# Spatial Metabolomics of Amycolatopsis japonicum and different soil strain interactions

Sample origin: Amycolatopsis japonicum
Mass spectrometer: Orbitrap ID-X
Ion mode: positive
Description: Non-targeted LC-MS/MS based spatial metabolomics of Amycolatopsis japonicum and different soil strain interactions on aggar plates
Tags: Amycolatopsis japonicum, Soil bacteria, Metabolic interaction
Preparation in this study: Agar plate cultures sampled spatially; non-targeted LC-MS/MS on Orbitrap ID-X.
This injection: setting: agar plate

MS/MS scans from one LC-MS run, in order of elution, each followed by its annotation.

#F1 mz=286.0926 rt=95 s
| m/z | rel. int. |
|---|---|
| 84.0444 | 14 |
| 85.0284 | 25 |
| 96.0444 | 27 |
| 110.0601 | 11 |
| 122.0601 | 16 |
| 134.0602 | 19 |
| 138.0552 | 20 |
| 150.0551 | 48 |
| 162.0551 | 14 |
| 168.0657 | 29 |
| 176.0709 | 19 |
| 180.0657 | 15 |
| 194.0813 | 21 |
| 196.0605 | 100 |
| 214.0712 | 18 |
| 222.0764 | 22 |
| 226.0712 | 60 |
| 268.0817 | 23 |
The ion is C12H16NO7+.
Peak formulas, by exact mass: 268.0817: C12H14NO6+ (H2O lost); 226.0712: C10H12NO5+ (C2H4O2 lost); 222.0764: C11H12NO4+ (CH2O2 + H2O lost); 214.0712: C9H12NO5+ (C3H4O2 lost); 196.0605: C9H10NO4+ (C3H6O3 lost); 194.0813: C10H12NO3+ (C2H4O4 lost); 180.0657: C9H10NO3+; 176.0709: C10H10NO2+; 168.0657: C8H10NO3+; 162.0551: C9H8NO2+; 150.0551: C8H8NO2+; 138.0552: C7H8NO2+; 134.0602: C8H8NO+; 122.0601: C7H8NO+; 110.0601: C6H8NO+; 96.0444: C5H6NO+; 85.0284: C4H5O2+; 84.0444: C4H6NO+

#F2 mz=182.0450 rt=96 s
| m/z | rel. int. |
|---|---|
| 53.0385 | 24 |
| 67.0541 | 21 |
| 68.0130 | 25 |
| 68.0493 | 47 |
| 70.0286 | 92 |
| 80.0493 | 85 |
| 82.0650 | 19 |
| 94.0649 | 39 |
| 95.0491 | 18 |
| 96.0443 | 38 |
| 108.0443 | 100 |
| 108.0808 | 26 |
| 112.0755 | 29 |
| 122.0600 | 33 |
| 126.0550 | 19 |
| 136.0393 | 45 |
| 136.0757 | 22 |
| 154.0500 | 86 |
The ion is C8H8NO4+.
Peak formulas, by exact mass: 154.0500: C7H8NO3+ (CO lost); 136.0393: C7H6NO2+ (CH2O2 lost); 126.0550: C6H8NO2+ (C2O2 lost); 108.0443: C6H6NO+ (C2H2O3 lost); 96.0443: C5H6NO+ (C3H2O3 lost); 95.0491: C6H7O+ (C2HNO3 lost); 94.0649: C6H8N+ (C2O4 lost); 82.0650: C5H8N+ (C3O4 lost); 80.0493: C5H6N+; 70.0286: C3H4NO+; 68.0493: C4H6N+; 68.0130: C3H2NO+; 67.0541: C5H7+; 53.0385: C4H5+

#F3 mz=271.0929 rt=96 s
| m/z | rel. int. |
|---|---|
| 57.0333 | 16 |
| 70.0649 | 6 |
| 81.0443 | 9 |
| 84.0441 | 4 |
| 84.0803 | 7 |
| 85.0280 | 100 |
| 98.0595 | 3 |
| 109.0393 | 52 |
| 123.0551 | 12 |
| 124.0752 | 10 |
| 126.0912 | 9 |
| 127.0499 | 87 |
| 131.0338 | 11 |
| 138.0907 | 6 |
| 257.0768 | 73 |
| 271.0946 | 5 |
The ion is C11H15N2O6+.
Peak formulas, by exact mass: 271.0946: precursor; 257.0768: C10H13N2O6+ (CH2 lost); 138.0907: C8H12NO+; 131.0338: C5H7O4+; 127.0499: C5H7N2O2+; 126.0912: C7H12NO+; 124.0752: C7H10NO+; 123.0551: C6H7N2O+; 109.0393: C5H5N2O+; 85.0280: C4H5O2+; 84.0803: C5H10N+; 81.0443: C4H5N2+; 70.0649: C4H8N+; 57.0333: C3H5O+

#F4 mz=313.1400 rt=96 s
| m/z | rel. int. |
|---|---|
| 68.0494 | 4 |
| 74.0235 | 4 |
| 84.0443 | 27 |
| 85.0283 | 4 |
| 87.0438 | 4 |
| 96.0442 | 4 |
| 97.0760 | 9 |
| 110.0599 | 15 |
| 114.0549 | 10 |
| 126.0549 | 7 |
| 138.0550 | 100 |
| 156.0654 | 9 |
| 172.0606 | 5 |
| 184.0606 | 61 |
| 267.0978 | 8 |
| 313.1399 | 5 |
The ion is C14H21N2O6+.
Peak formulas, by exact mass: 313.1399: precursor; 267.0978: C12H15N2O5+ (C2H6O lost); 184.0606: C8H10NO4+; 172.0606: C7H10NO4+; 156.0654: C7H10NO3+; 138.0550: C7H8NO2+; 126.0549: C6H8NO2+; 114.0549: C5H8NO2+; 110.0599: C6H8NO+; 97.0760: C5H9N2+; 96.0442: C5H6NO+; 84.0443: C4H6NO+; 68.0494: C4H6N+

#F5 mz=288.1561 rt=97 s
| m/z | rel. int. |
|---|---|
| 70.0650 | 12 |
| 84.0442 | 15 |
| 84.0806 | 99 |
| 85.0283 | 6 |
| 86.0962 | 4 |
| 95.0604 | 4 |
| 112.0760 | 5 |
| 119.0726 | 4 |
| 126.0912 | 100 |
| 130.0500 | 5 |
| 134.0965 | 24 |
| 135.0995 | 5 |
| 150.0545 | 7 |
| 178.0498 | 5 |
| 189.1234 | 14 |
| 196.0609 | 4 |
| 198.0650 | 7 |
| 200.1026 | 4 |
Ion C12H22N3O5+, likely [M+H]+ of C12H21N3O5; structure open. Likely class: Carboxylic acids and derivatives.
Possible structures for C12H21N3O5 [M+H]+ (probability): CC(=O)NCCCCC(NC(=O)CNC(C)=O)C(=O)O (in silico) (18%); something else (82%)
Peak formulas, by exact mass: 196.0609: C9H10NO4+ (C3H12N2O lost); 189.1234: C8H17N2O3+ (C4H5NO2 lost); 178.0498: C9H8NO3+; 150.0545: C8H8NO2+; 134.0965: C9H12N+; 130.0500: C5H8NO3+; 126.0912: C7H12NO+; 112.0760: C6H10NO+; 86.0962: C5H12N+; 85.0283: C4H5O2+; 84.0806: C5H10N+; 84.0442: C4H6NO+; 70.0650: C4H8N+

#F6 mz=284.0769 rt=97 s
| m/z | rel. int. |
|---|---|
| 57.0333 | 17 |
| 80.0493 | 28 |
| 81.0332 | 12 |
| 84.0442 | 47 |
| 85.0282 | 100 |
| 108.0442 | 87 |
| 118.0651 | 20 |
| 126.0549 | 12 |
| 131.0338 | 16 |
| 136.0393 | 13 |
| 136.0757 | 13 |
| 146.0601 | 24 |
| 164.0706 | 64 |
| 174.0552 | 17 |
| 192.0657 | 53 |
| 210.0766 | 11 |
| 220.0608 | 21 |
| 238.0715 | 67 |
The ion is C12H14NO7+.
Peak formulas, by exact mass: 238.0715: C11H12NO5+ (CH2O2 lost); 220.0608: C11H10NO4+ (CH2O2 + H2O lost); 210.0766: C10H12NO4+ (C2H2O3 lost); 192.0657: C10H10NO3+ (C2H4O4 lost); 174.0552: C10H8NO2+; 164.0706: C9H10NO2+; 146.0601: C9H8NO+; 136.0757: C8H10NO+; 136.0393: C7H6NO2+; 131.0338: C5H7O4+; 126.0549: C6H8NO2+; 118.0651: C8H8N+; 108.0442: C6H6NO+; 85.0282: C4H5O2+; 84.0442: C4H6NO+; 81.0332: C5H5O+; 80.0493: C5H6N+; 57.0333: C3H5O+

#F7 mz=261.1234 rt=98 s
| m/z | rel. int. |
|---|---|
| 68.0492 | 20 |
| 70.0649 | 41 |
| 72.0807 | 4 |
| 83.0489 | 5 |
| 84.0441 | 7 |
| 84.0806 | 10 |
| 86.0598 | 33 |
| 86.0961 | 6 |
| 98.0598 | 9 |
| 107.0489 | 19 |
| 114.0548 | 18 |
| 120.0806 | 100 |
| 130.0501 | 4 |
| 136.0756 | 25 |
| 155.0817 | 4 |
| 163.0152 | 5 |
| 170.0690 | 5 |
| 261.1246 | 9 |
The ion is C14H17N2O3+.
Peak formulas, by exact mass: 261.1246: precursor; 155.0817: C7H11N2O2+; 136.0756: C8H10NO+; 130.0501: C5H8NO3+; 120.0806: C8H10N+; 114.0548: C5H8NO2+; 107.0489: C7H7O+; 98.0598: C5H8NO+; 86.0961: C5H12N+; 86.0598: C4H8NO+; 84.0806: C5H10N+; 84.0441: C4H6NO+; 83.0489: C5H7O+; 70.0649: C4H8N+; 68.0492: C4H6N+

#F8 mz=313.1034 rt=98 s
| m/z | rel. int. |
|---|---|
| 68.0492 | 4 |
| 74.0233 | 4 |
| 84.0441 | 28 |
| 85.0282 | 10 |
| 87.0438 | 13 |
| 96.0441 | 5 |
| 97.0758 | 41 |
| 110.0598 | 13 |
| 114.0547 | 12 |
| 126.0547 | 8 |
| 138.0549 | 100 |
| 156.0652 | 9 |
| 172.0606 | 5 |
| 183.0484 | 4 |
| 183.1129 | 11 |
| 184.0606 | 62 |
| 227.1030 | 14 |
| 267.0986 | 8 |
Tentative composition C13H17N2O7+.
Peak formulas, by exact mass: 227.1030: C10H15N2O4+ (C3H2O3 lost); 184.0606: C8H10NO4+; 183.1129: C9H15N2O2+; 172.0606: C7H10NO4+; 156.0652: C7H10NO3+; 138.0549: C7H8NO2+; 126.0547: C6H8NO2+; 114.0547: C5H8NO2+; 110.0598: C6H8NO+; 97.0758: C5H9N2+; 96.0441: C5H6NO+; 87.0438: C4H7O2+; 85.0282: C4H5O2+; 84.0441: C4H6NO+; 74.0233: C2H4NO2+; 68.0492: C4H6N+

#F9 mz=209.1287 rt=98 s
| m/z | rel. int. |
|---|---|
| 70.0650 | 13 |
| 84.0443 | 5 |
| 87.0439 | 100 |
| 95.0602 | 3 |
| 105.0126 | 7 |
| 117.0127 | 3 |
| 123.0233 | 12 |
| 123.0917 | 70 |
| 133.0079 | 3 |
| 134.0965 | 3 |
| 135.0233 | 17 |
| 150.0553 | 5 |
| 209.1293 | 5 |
The ion is C11H17N2O2+.
Peak formulas, by exact mass: 209.1293: precursor; 150.0553: C8H8NO2+ (C3H9N lost); 123.0917: C7H11N2+ (C4H6O2 lost); 87.0439: C4H7O2+; 84.0443: C4H6NO+; 70.0650: C4H8N+

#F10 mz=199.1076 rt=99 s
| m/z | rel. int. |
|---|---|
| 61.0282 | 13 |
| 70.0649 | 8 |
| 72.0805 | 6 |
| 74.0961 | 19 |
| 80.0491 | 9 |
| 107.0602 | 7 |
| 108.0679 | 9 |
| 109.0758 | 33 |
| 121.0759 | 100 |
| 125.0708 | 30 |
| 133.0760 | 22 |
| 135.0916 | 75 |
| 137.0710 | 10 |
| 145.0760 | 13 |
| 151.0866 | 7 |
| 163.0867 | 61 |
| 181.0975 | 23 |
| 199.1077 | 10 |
The ion is C9H15N2O3+.
Peak formulas, by exact mass: 199.1077: precursor; 181.0975: C9H13N2O2+ (H2O lost); 163.0867: C9H11N2O+ (2 H2O lost); 151.0866: C8H11N2O+ (CH4O2 lost); 145.0760: C9H9N2+ (3 H2O lost); 137.0710: C7H9N2O+ (C2H6O2 lost); 135.0916: C8H11N2+ (CH2O2 + H2O lost); 133.0760: C8H9N2+ (CH6O3 lost); 125.0708: C6H9N2O+ (C3H6O2 lost); 121.0759: C7H9N2+ (C2H6O3 lost); 109.0758: C6H9N2+ (C3H6O3 lost); 107.0602: C6H7N2+ (C3H8O3 lost); 80.0491: C5H6N+; 74.0961: C4H12N+; 72.0805: C4H10N+; 70.0649: C4H8N+; 61.0282: C2H5O2+

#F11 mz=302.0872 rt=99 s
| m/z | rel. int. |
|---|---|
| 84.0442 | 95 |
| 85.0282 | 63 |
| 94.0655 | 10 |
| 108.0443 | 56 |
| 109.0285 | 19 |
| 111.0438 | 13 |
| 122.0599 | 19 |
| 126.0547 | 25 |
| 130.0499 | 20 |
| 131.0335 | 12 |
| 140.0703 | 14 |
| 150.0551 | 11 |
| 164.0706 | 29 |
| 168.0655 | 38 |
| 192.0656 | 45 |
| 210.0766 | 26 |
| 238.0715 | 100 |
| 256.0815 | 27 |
Ion C12H16NO8+, likely [M+H]+ of C12H15NO8; structure open.
Peak formulas, by exact mass: 256.0815: C11H14NO6+ (CH2O2 lost); 238.0715: C11H12NO5+ (CH2O2 + H2O lost); 210.0766: C10H12NO4+ (C2H4O4 lost); 192.0656: C10H10NO3+; 168.0655: C8H10NO3+; 164.0706: C9H10NO2+; 150.0551: C8H8NO2+; 140.0703: C7H10NO2+; 131.0335: C5H7O4+; 130.0499: C5H8NO3+; 126.0547: C6H8NO2+; 122.0599: C7H8NO+; 111.0438: C6H7O2+; 109.0285: C6H5O2+; 108.0443: C6H6NO+; 94.0655: C6H8N+; 85.0282: C4H5O2+; 84.0442: C4H6NO+

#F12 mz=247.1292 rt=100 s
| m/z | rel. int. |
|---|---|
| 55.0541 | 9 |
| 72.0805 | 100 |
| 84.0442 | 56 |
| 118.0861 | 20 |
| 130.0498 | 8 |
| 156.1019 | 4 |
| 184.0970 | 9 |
The ion is C10H19N2O5+.
Peak formulas, by exact mass: 184.0970: C9H14NO3+ (CH5NO2 lost); 156.1019: C8H14NO2+ (C2H5NO3 lost); 130.0498: C5H8NO3+; 118.0861: C5H12NO2+; 84.0442: C4H6NO+; 72.0805: C4H10N+; 55.0541: C4H7+

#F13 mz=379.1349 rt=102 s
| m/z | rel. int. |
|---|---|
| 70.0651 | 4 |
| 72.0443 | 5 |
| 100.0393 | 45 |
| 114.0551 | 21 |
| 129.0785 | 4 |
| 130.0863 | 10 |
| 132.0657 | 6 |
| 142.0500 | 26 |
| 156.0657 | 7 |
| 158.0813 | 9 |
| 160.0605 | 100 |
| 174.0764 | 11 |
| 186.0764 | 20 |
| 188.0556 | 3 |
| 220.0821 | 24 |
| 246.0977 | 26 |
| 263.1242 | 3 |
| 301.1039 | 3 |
Ion C14H23N2O10+, likely [M+H]+ of C14H22N2O10; structure open.
Peak formulas, by exact mass: 246.0977: C10H16NO6+; 220.0821: C8H14NO6+; 186.0764: C8H12NO4+; 174.0764: C7H12NO4+; 160.0605: C6H10NO4+; 158.0813: C7H12NO3+; 156.0657: C7H10NO3+; 142.0500: C6H8NO3+; 132.0657: C5H10NO3+; 130.0863: C6H12NO2+; 114.0551: C5H8NO2+; 100.0393: C4H6NO2+; 72.0443: C3H6NO+

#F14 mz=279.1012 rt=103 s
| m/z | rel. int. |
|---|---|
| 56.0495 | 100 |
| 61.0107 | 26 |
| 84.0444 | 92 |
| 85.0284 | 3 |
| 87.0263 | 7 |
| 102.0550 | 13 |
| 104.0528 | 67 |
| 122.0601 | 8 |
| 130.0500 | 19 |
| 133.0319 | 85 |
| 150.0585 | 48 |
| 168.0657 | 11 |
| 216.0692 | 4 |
[M+H]+ of gamma-Glutamylmethionine (C10H18N2O5S); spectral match. O=C(O)C(N)CCC(=O)NC(CCSC)C(=O)O Stereochemistry is not determined.
Peak formulas, by exact mass: 168.0657: C8H10NO3+; 150.0585: C5H12NO2S+ (*NC(CCSC)C(=O)O); 133.0319: C5H9O2S+ (*C(CCSC)C(=O)O); 130.0500: C5H8NO3+ (*C(=O)CCC(N)C(=O)O); 122.0601: C7H8NO+; 104.0528: C4H10NS+; 102.0550: C4H8NO2+ (*CCC(N)C(=O)O); 87.0263: C4H7S+; 84.0444: C4H6NO+; 61.0107: C2H5S+; 56.0495: C3H6N+

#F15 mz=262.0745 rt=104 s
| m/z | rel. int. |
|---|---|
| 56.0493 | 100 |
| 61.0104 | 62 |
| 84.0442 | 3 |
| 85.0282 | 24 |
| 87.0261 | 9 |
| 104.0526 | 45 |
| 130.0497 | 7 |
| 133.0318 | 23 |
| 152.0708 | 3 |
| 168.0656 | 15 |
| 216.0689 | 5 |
The ion is C10H16NO5S+.
Peak formulas, by exact mass: 216.0689: C9H14NO3S+ (CH2O2 lost); 168.0656: C8H10NO3+ (C2H6O2S lost); 133.0318: C5H9O2S+; 130.0497: C5H8NO3+; 104.0526: C4H10NS+; 87.0261: C4H7S+; 85.0282: C4H5O2+; 61.0104: C2H5S+; 56.0493: C3H6N+

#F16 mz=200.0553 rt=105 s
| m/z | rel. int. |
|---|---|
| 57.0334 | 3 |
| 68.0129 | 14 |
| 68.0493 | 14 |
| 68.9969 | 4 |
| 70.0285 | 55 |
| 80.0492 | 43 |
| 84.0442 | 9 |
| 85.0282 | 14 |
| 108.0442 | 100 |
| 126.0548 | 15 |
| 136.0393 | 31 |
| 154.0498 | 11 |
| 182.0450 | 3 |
Ion C8H10NO5+, likely [M+H]+ of C8H9NO5; structure open.
Possible structures for C8H9NO5 [M+H]+ (probability): Clavulanic acid, O=C(O)C1C(=CCO)OC2CC(=O)N21 (36%); 2-[6-(carboxymethyl)-2H-1,4-oxazin-3-yl]acetic acid, O=C(O)CC1=CN=C(CC(=O)O)CO1 (14%); 2-(prop-2-ynoylamino)pentanedioic acid, C#CC(=O)NC(CCC(=O)O)C(=O)O (9%); O=CC=C1NC(CCC(=O)O)C(=O)O1 (7%); something else (34%)
Peak formulas, by exact mass: 154.0498: C7H8NO3+ (CH2O2 lost); 136.0393: C7H6NO2+ (CH2O2 + H2O lost); 126.0548: C6H8NO2+ (C2H2O3 lost); 108.0442: C6H6NO+ (C2H4O4 lost); 85.0282: C4H5O2+; 84.0442: C4H6NO+; 80.0492: C5H6N+; 70.0285: C3H4NO+; 68.9969: C3HO2+; 68.0493: C4H6N+; 68.0129: C3H2NO+

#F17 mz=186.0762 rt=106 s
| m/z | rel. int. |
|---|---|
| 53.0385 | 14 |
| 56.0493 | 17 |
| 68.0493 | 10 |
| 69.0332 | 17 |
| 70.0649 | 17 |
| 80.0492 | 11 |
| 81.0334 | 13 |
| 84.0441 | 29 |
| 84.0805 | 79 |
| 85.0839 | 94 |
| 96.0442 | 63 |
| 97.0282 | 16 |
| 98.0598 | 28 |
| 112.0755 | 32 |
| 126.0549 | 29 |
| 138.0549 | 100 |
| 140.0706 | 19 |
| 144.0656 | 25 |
The ion is C8H12NO4+.
Peak formulas, by exact mass: 144.0656: C6H10NO3+ (C2H2O lost); 140.0706: C7H10NO2+ (CH2O2 lost); 138.0549: C7H8NO2+ (CH4O2 lost); 126.0549: C6H8NO2+ (C2H4O2 lost); 112.0755: C6H10NO+ (C2H2O3 lost); 98.0598: C5H8NO+ (C3H4O3 lost); 97.0282: C5H5O2+ (C3H7NO2 lost); 96.0442: C5H6NO+ (C3H6O3 lost); 84.0805: C5H10N+; 84.0441: C4H6NO+; 81.0334: C5H5O+; 80.0492: C5H6N+; 70.0649: C4H8N+; 69.0332: C4H5O+; 68.0493: C4H6N+; 56.0493: C3H6N+; 53.0385: C4H5+

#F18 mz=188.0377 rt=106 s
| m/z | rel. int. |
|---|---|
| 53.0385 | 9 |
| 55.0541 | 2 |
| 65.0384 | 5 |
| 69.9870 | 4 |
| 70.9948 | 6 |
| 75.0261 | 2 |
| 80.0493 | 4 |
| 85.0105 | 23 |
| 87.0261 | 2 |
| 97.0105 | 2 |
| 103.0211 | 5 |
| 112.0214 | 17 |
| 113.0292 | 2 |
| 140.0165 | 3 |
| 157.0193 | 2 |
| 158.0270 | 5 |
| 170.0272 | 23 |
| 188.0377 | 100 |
Ion C7H10NO3S+, likely [M+H]+ of C7H9NO3S; structure open. Likely class: Azoles.
Possible structures for C7H9NO3S [M+H]+ (probability): 5-(2-hydroxyethyl)-4-methyl-1,3-thiazole-2-carboxylic acid, Cc1nc(C(=O)O)sc1CCO (20%); something else (80%)
Peak formulas, by exact mass: 188.0377: precursor; 170.0272: C7H8NO2S+ (H2O lost); 158.0270: C6H8NO2S+ (CH2O lost); 157.0193: C6H7NO2S+•; 140.0165: C6H6NOS+ (CH4O2 lost); 112.0214: C5H6NS+ (C2H4O3 lost); 103.0211: C4H7OS+ (C3H3NO2 lost); 97.0105: C5H5S+ (C2H5NO3 lost); 87.0261: C4H7S+; 85.0105: C4H5S+; 80.0493: C5H6N+; 75.0261: C3H7S+; 70.9948: C3H3S+; 65.0384: C5H5+; 55.0541: C4H7+; 53.0385: C4H5+

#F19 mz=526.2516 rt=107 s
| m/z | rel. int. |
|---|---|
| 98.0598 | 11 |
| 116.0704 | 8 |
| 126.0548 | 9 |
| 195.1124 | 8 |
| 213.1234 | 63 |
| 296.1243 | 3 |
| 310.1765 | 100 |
Ion C23H36N5O9+, likely [M+H]+ of C23H35N5O9; structure open. Likely class: Polypeptides.
Possible structures for C23H35N5O9 [M+H]+ (probability): CC(O)C(NC(=O)C(N)CC(=O)O)C(=O)N1CCCC1C(=O)N1CCCC1C(=O)N1CCCC1C(=O)O (in silico) (7%); NC(CCC(=O)O)C(=O)NC(CO)C(=O)N1CCCC1C(=O)N1CCCC1C(=O)N1CCCC1C(=O)O (3%); NC(CO)C(=O)NC(CCC(=O)O)C(=O)N1CCCC1C(=O)N1CCCC1C(=O)N1CCCC1C(=O)O (in silico) (3%); something else (87%)
Peak formulas, by exact mass: 310.1765: C15H24N3O4+; 213.1234: C10H17N2O3+; 195.1124: C10H15N2O2+; 126.0548: C6H8NO2+; 116.0704: C5H10NO2+; 98.0598: C5H8NO+

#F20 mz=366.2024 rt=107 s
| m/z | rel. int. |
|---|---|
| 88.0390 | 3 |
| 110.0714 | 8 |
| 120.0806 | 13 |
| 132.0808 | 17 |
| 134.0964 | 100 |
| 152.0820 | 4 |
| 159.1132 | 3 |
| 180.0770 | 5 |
Ion C18H28N3O5+, likely [M+H]+ of C18H27N3O5; structure open.
Possible structures for C18H27N3O5 [M+H]+ (probability): CNC(Cc1ccccc1)C(=O)NC(CO)C(=O)NC(C(=O)O)C(C)C (in silico) (13%); CNC(Cc1ccccc1)C(=O)NC(C(=O)NC(CO)C(=O)O)C(C)C (in silico) (3%); something else (84%)
Peak formulas, by exact mass: 180.0770: C8H10N3O2+; 152.0820: C7H10N3O+; 134.0964: C9H12N+; 132.0808: C9H10N+; 120.0806: C8H10N+; 110.0714: C5H8N3+

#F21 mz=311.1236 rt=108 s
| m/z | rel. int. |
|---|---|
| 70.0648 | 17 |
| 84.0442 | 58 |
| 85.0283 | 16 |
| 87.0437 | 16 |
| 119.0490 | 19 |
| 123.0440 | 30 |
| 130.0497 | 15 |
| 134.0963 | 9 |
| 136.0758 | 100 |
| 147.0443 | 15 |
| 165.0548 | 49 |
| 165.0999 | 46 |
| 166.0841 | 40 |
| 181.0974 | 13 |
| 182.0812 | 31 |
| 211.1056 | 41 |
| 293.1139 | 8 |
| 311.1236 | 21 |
Level 3: C14H18N2O6 | [M+H]+ | Glutamyltyrosine or isomer | NC(CCC(=O)NC(Cc1ccc(O)cc1)C(=O)O)C(=O)O The spectrum does not separate it from alpha-Glutamyl-Tyrosine (NC(CCC(=O)O)C(=O)NC(Cc1ccc(O)cc1)C(=O)O).
Peak formulas, by exact mass: 311.1236: precursor; 182.0812: C9H12NO3+; 165.0548: C9H9O3+; 147.0443: C9H7O2+; 136.0758: C8H10NO+; 130.0497: C5H8NO3+; 123.0440: C7H7O2+; 119.0490: C8H7O+; 84.0442: C4H6NO+

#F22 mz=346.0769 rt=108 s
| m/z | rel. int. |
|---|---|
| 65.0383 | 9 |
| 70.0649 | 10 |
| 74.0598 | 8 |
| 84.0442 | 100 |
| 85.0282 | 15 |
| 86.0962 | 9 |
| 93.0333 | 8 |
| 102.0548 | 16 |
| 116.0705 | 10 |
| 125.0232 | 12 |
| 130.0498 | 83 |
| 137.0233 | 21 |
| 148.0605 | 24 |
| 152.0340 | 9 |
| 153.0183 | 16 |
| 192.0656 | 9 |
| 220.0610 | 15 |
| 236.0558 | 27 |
Tentative composition C13H16NO10+. Likely class: Carboxylic acids and derivatives.
Peak formulas, by exact mass: 236.0558: C11H10NO5+; 220.0610: C11H10NO4+; 192.0656: C10H10NO3+; 153.0183: C7H5O4+; 152.0340: C7H6NO3+; 148.0605: C5H10NO4+; 137.0233: C7H5O3+; 130.0498: C5H8NO3+; 125.0232: C6H5O3+; 116.0705: C5H10NO2+; 102.0548: C4H8NO2+; 93.0333: C6H5O+; 86.0962: C5H12N+; 85.0282: C4H5O2+; 84.0442: C4H6NO+; 74.0598: C3H8NO+; 70.0649: C4H8N+; 65.0383: C5H5+

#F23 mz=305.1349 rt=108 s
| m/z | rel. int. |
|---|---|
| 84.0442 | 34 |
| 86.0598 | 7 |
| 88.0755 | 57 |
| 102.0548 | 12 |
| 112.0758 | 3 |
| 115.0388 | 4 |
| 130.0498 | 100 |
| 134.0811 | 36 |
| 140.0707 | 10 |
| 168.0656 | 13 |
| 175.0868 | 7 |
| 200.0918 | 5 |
Ion C12H21N2O7+, likely [M+H]+ of C12H20N2O7; structure open.
Peak formulas, by exact mass: 200.0918: C9H14NO4+; 175.0868: C10H11N2O+; 168.0656: C8H10NO3+; 140.0707: C7H10NO2+; 134.0811: C5H12NO3+; 130.0498: C5H8NO3+; 115.0388: C5H7O3+; 102.0548: C4H8NO2+; 88.0755: C4H10NO+; 86.0598: C4H8NO+; 84.0442: C4H6NO+

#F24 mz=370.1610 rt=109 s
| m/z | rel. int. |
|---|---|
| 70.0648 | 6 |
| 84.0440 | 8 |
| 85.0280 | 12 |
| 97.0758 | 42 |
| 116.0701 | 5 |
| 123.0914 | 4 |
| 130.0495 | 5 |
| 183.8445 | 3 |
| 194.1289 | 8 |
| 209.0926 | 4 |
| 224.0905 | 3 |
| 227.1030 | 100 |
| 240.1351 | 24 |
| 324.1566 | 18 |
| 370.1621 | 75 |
Tentative composition C16H24N3O7+. Likely class: Carboxylic acids and derivatives.
Peak formulas, by exact mass: 370.1621: precursor; 240.1351: C13H20O4+•; 227.1030: C10H15N2O4+; 194.1289: C10H16N3O+; 130.0495: C5H8NO3+; 123.0914: C7H11N2+; 116.0701: C5H10NO2+; 97.0758: C5H9N2+; 85.0280: C4H5O2+; 84.0440: C4H6NO+; 70.0648: C4H8N+

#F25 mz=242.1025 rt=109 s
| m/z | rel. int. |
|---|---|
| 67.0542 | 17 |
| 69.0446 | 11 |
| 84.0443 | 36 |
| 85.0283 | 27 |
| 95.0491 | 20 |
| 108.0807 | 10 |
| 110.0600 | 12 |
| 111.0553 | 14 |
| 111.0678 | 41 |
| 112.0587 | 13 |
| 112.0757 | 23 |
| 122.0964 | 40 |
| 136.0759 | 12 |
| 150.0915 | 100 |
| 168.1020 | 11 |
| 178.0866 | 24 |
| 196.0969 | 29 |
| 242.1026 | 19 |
The ion is C11H16NO5+.
Peak formulas, by exact mass: 242.1026: precursor; 196.0969: C10H14NO3+ (CH2O2 lost); 178.0866: C10H12NO2+ (CH2O2 + H2O lost); 168.1020: C9H14NO2+ (C2H2O3 lost); 150.0915: C9H12NO+ (C2H4O4 lost); 136.0759: C8H10NO+; 122.0964: C8H12N+; 112.0757: C6H10NO+; 110.0600: C6H8NO+; 108.0807: C7H10N+; 95.0491: C6H7O+; 85.0283: C4H5O2+; 84.0443: C4H6NO+; 67.0542: C5H7+

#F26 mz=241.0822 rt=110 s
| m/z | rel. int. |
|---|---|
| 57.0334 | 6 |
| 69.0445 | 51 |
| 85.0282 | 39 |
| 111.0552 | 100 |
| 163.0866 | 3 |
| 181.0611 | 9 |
The ion is C10H13N2O5+.
Peak formulas, by exact mass: 181.0611: C8H9N2O3+ (C2H4O2 lost); 111.0552: C5H7N2O+; 85.0282: C4H5O2+; 69.0445: C3H5N2+; 57.0334: C3H5O+

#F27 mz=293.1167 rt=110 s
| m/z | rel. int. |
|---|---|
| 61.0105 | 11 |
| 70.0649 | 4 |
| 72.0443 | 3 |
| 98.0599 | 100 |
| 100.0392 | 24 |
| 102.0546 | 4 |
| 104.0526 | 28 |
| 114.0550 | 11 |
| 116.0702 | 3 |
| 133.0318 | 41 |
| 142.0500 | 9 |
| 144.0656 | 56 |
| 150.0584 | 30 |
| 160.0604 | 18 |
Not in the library, but it fragments like gamma-Glutamylmethionine (CSCCC(NC(=O)CCC(N)C(=O)O)C(=O)O) offset by +14.0157 = +CH2. Likely C11H20N2O5S, observed as [M+H]+. The formula is firmer than the structure.
Peak formulas, by exact mass: 150.0584: C5H12NO2S+; 144.0656: C6H10NO3+; 133.0318: C5H9O2S+; 116.0702: C5H10NO2+; 104.0526: C4H10NS+; 102.0546: C4H8NO2+; 98.0599: C5H8NO+; 70.0649: C4H8N+; 61.0105: C2H5S+

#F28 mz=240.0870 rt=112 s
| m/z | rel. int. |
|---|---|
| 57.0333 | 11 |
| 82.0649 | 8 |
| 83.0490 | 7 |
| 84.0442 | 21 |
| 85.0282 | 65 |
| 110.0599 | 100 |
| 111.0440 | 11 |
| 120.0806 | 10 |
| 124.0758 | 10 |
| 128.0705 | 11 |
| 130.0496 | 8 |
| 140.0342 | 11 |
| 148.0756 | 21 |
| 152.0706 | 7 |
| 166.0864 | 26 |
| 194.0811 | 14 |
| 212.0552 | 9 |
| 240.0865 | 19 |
The ion is C11H14NO5+.
Peak formulas, by exact mass: 240.0865: precursor; 212.0552: C9H10NO5+ (C2H4 lost); 194.0811: C10H12NO3+ (CH2O2 lost); 166.0864: C9H12NO2+ (C2H2O3 lost); 152.0706: C8H10NO2+ (C3H4O3 lost); 148.0756: C9H10NO+ (C2H4O4 lost); 140.0342: C6H6NO3+; 130.0496: C5H8NO3+; 128.0705: C6H10NO2+; 124.0758: C7H10NO+; 120.0806: C8H10N+; 111.0440: C6H7O2+; 110.0599: C6H8NO+; 85.0282: C4H5O2+; 84.0442: C4H6NO+; 83.0490: C5H7O+; 82.0649: C5H8N+; 57.0333: C3H5O+

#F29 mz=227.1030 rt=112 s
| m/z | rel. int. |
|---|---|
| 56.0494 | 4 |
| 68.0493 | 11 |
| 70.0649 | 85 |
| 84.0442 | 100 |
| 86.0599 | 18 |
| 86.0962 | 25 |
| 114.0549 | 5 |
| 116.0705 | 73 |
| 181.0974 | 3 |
Level 3: C10H14N2O4 | [M+H]+ | PyroGlu-Pro or isomer | O=C1CCC(C(=O)N2CCCC2C(=O)O)N1 May be an in-source fragment of F24.
Peak formulas, by exact mass: 181.0974: C9H13N2O2+ (CH2O2 lost); 116.0705: C5H10NO2+; 84.0442: C4H6NO+; 70.0649: C4H8N+; 56.0494: C3H6N+
